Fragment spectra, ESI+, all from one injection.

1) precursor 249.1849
Masse 59.050, Int. 39.2 (C3H7O+)
Masse 97.005, Int. 46.5
Masse 115.076, Int. 22.8 (C6H11O2+)
Masse 147.117, Int. 26.9 (C11H15+)
Masse 150.068, Int. 23.8 (C9H10O2+•)
Masse 161.096, Int. 100.0 (C11H13O+)
Masse 163.148, Int. 24.1 (C12H19+)
Masse 173.133, Int. 23.3 (C13H17+)
Masse 189.164, Int. 48.9 (C14H21+)
Masse 203.180, Int. 42.7 (C15H23+)
Masse 207.174, Int. 26.2
Masse 213.164, Int. 23.9 (C16H21+)
Masse 231.174, Int. 45.4 (C16H23O+)
Masse 249.185, Int. 98.8 (C16H25O2+ (precursor))
-> Composition C16H25O2+; not identified further. Estimated probability 0.99. tR 8.6 min.
Chance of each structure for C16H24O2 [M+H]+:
  CC(=O)C1(C)C(=O)C2=C(CCCC2(C)C)CC1C (6%)
  CC1(C)CCCC2(C)C1=CCC1(C)OC(=O)CC12 (5%)
  other (89%)

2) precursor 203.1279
Masse 69.045, Int. 28.1
Masse 81.070, Int. 34.1 (C6H9+)
Masse 93.070, Int. 24.6 (C7H9+)
Masse 97.102, Int. 43.3 (C7H13+)
Masse 101.060, Int. 31.4 (C5H9O2+)
Masse 111.044, Int. 34.7 (C6H7O2+)
Masse 121.101, Int. 73.0 (C9H13+)
Masse 125.096, Int. 31.0 (C8H13O+)
Masse 129.139, Int. 50.7
Masse 139.112, Int. 100.0 (C9H15O+)
Masse 161.096, Int. 62.9
Masse 175.112, Int. 28.8
Masse 185.132, Int. 26.1
Masse 203.128, Int. 43.8 (C10H19O4+ (precursor))
-> C10H19O4+; most likely C10H18O4 as [M+H]+. No structure assigned. Estimated probability 0.91. tR 8.7 min.
Chance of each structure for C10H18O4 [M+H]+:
  Sebacic acid, O=C(O)CCCCCCCCC(=O)O (20%)
  other (80%)

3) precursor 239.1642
Masse 57.034, Int. 25.4 (C3H5O+)
Masse 81.070, Int. 19.7 (C6H9+)
Masse 89.060, Int. 25.5
Masse 95.050, Int. 23.7 (C6H7O+)
Masse 95.086, Int. 29.7 (C7H11+)
Masse 107.086, Int. 18.1 (C8H11+)
Masse 119.086, Int. 18.7 (C9H11+)
Masse 121.101, Int. 31.2 (C9H13+)
Masse 123.081, Int. 18.7 (C8H11O+)
Masse 135.117, Int. 21.0 (C10H15+)
Masse 175.148, Int. 42.0 (C13H19+)
Masse 211.169, Int. 44.4 (C13H23O2+)
Masse 221.153, Int. 76.4 (C14H21O2+)
Masse 239.164, Int. 100.0 (C14H23O3+ (precursor))
-> Composition C14H23O3+; not identified further. Estimated probability 0.99. tR 8.8 min.

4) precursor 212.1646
Masse 67.055, Int. 11.0 (C5H7+)
Masse 69.071, Int. 20.2 (C5H9+)
Masse 81.070, Int. 19.6 (C6H9+)
Masse 83.086, Int. 30.9 (C6H11+)
Masse 93.070, Int. 15.7 (C7H9+)
Masse 95.086, Int. 10.0 (C7H11+)
Masse 107.086, Int. 16.4 (C8H11+)
Masse 111.081, Int. 13.7 (C7H11O+)
Masse 121.101, Int. 12.9 (C9H13+)
Masse 149.132, Int. 75.7 (C11H17+)
Masse 166.159, Int. 97.1 (C11H20N+)
Masse 167.143, Int. 29.3 (C11H19O+)
Masse 184.169, Int. 19.0 (C11H22NO+)
Masse 212.164, Int. 100.0 (C12H22NO2+ (precursor))
-> Composition C12H22NO2+; not identified further. Estimated probability 1.00. tR 8.8 min.

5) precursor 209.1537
Masse 71.050, Int. 29.3 (C4H7O+)
Masse 80.948, Int. 42.7
Masse 81.070, Int. 20.1 (C6H9+)
Masse 82.946, Int. 21.8
Masse 93.070, Int. 22.2 (C7H9+)
Masse 95.086, Int. 19.4 (C7H11+)
Masse 107.086, Int. 30.7 (C8H11+)
Masse 109.065, Int. 22.5 (C7H9O+)
Masse 119.086, Int. 19.0 (C9H11+)
Masse 121.101, Int. 29.3 (C9H13+)
Masse 149.133, Int. 49.3 (C11H17+)
Masse 151.112, Int. 29.6 (C10H15O+)
Masse 191.143, Int. 50.3 (C13H19O+)
Masse 209.154, Int. 100.0 (C13H21O2+ (precursor))
-> Composition C13H21O2+; not identified further. Estimated probability 1.00. tR 8.8 min.
Chance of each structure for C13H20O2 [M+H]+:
  CC(=O)C=CC12OC1(C)CCCC2(C)C (11%)
  3,3,5-trimethyl-4-[(E)-3-oxobut-1-enyl]cyclohexan-1-one, CC(=O)C=CC1C(C)CC(=O)CC1(C)C (3%)
  other (86%)

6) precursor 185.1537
Masse 55.055, Int. 33.0 (C4H7+)
Masse 57.034, Int. 15.0 (C3H5O+)
Masse 67.055, Int. 22.3 (C5H7+)
Masse 69.071, Int. 23.0 (C5H9+)
Masse 81.070, Int. 23.8 (C6H9+)
Masse 83.086, Int. 45.1 (C6H11+)
Masse 85.065, Int. 31.5 (C5H9O+)
Masse 93.070, Int. 21.1 (C7H9+)
Masse 97.102, Int. 100.0 (C7H13+)
Masse 107.086, Int. 41.1 (C8H11+)
Masse 109.102, Int. 22.9 (C8H13+)
Masse 121.101, Int. 18.4 (C9H13+)
Masse 125.096, Int. 49.9 (C8H13O+)
Masse 185.154, Int. 20.2 (C11H21O2+ (precursor))
-> C11H21O2+; most likely C11H20O2 as [M+H]+. No structure assigned. Estimated probability 0.81. tR 8.8 min.

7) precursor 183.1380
Masse 55.055, Int. 17.0 (C4H7+)
Masse 67.055, Int. 15.4 (C5H7+)
Masse 69.071, Int. 15.1 (C5H9+)
Masse 71.050, Int. 23.2 (C4H7O+)
Masse 79.055, Int. 12.2 (C6H7+)
Masse 81.071, Int. 80.6 (C6H9+)
Masse 83.086, Int. 24.9 (C6H11+)
Masse 95.086, Int. 100.0 (C7H11+)
Masse 97.102, Int. 21.4 (C7H13+)
Masse 105.070, Int. 14.4 (C8H9+)
Masse 107.086, Int. 24.5 (C8H11+)
Masse 137.133, Int. 48.2 (C10H17+)
Masse 147.117, Int. 16.6 (C11H15+)
Masse 183.138, Int. 15.1 (C11H19O2+ (precursor))
-> Composition C11H19O2+; not identified further. Estimated probability 1.00. tR 8.8 min.

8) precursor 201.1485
Masse 57.071, Int. 29.6 (C4H9+)
Masse 67.055, Int. 20.9 (C5H7+)
Masse 81.070, Int. 80.2 (C6H9+)
Masse 83.086, Int. 52.0 (C6H11+)
Masse 85.065, Int. 17.8 (C5H9O+)
Masse 95.086, Int. 100.0 (C7H11+)
Masse 97.102, Int. 26.8 (C7H13+)
Masse 107.086, Int. 21.9 (C8H11+)
Masse 109.102, Int. 29.4 (C8H13+)
Masse 114.055, Int. 52.4
Masse 119.086, Int. 17.1 (C9H11+)
Masse 137.132, Int. 86.5 (C10H17+)
Masse 147.117, Int. 52.1 (C11H15+)
Masse 201.149, Int. 67.6 (C11H21O3+ (precursor))
-> C11H21O3+; most likely C11H20O3 as [M+H]+. No structure assigned. Estimated probability 0.96. tR 8.8 min.

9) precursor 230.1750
Masse 69.071, Int. 5.1 (C5H9+)
Masse 83.086, Int. 8.0 (C6H11+)
Masse 97.065, Int. 5.3 (C6H9O+)
Masse 99.081, Int. 9.1 (C6H11O+)
Masse 115.076, Int. 5.7 (C6H11O2+)
Masse 135.117, Int. 5.4 (C10H15+)
Masse 149.133, Int. 21.7 (C11H17+)
Masse 166.159, Int. 22.1 (C11H20N+)
Masse 167.143, Int. 18.2 (C11H19O+)
Masse 177.127, Int. 6.6 (C12H17O+)
Masse 184.169, Int. 12.5 (C11H22NO+)
Masse 195.138, Int. 28.1 (C12H19O2+)
Masse 212.165, Int. 100.0 (C12H22NO2+)
Masse 213.148, Int. 13.8 (C12H21O3+)
-> C12H24NO3+; most likely C12H23NO3 as [M+H]+. No structure assigned. Estimated probability 0.97. tR 8.8 min.
Chance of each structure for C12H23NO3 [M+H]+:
  12-amino-12-oxododecanoic acid, NC(=O)CCCCCCCCCCC(=O)O (in silico) (21%)
  other (79%)

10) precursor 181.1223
Masse 57.034, Int. 10.6
Masse 81.070, Int. 11.7 (C6H9+)
Masse 93.070, Int. 16.7 (C7H9+)
Masse 95.086, Int. 13.3 (C7H11+)
Masse 107.086, Int. 23.0 (C8H11+)
Masse 121.101, Int. 39.5 (C9H13+)
Masse 123.081, Int. 15.5 (C8H11O+)
Masse 135.080, Int. 10.0
Masse 135.117, Int. 25.6 (C10H15+)
Masse 139.112, Int. 13.3
Masse 153.127, Int. 27.9 (C10H17O+)
Masse 163.076, Int. 9.4
Masse 163.112, Int. 27.4 (C11H15O+)
Masse 181.122, Int. 100.0 (C11H17O2+ (precursor))
-> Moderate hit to Dihydroactinidiolide, C1(=O)C=C2C(C)(C)CCCC2(C)O1; C11H16O2 as [M+H]+. The formula is firmer than the structure. tR 8.8 min.

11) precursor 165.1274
Masse 67.055, Int. 10.6 (C5H7+)
Masse 81.070, Int. 22.6 (C6H9+)
Masse 93.070, Int. 7.8 (C7H9+)
Masse 95.086, Int. 25.9 (C7H11+)
Masse 105.070, Int. 14.2 (C8H9+)
Masse 107.086, Int. 15.7 (C8H11+)
Masse 109.101, Int. 15.9 (C8H13+)
Masse 119.086, Int. 17.2 (C9H11+)
Masse 121.101, Int. 20.2 (C9H13+)
Masse 123.081, Int. 9.4 (C8H11O+)
Masse 137.096, Int. 13.7 (C9H13O+)
Masse 147.080, Int. 7.7
Masse 147.117, Int. 43.9 (C11H15+)
Masse 165.127, Int. 100.0 (C11H17O+ (precursor))
-> Composition C11H17O+; not identified further. Estimated probability 1.00. tR 8.8 min.

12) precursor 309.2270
Masse 57.034, Int. 7.1 (C3H5O+)
Masse 59.050, Int. 100.0 (C3H7O+)
Masse 80.948, Int. 3.0
Masse 81.070, Int. 2.8
Masse 98.985, Int. 8.6
Masse 99.081, Int. 1.0
Masse 101.060, Int. 1.4
Masse 107.086, Int. 1.5
Masse 117.091, Int. 15.9 (C6H13O2+)
Masse 155.010, Int. 17.5
Masse 291.195, Int. 1.5
-> C15H33O6+; most likely C15H32O6 as [M+H]+. No structure assigned. Likely class: Organooxygen compounds. Estimated probability 0.91. tR 8.9 min.
Chance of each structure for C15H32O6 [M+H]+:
  PPG (5), CC(O)COC(C)COC(C)COC(C)COC(C)CO (30%)
  CC(O)COCC(C)OC(C)COCC(C)OC(C)CO (5%)
  CC(O)COC(C)COCC(C)OCC(C)OCC(C)O (3%)
  other (62%)

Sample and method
Source given for the study: Bathymodiolus antarcticus|1684310
Mass spectrometer: Q Exactive
Preparation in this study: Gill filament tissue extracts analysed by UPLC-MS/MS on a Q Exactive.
Material: gill filament
Title: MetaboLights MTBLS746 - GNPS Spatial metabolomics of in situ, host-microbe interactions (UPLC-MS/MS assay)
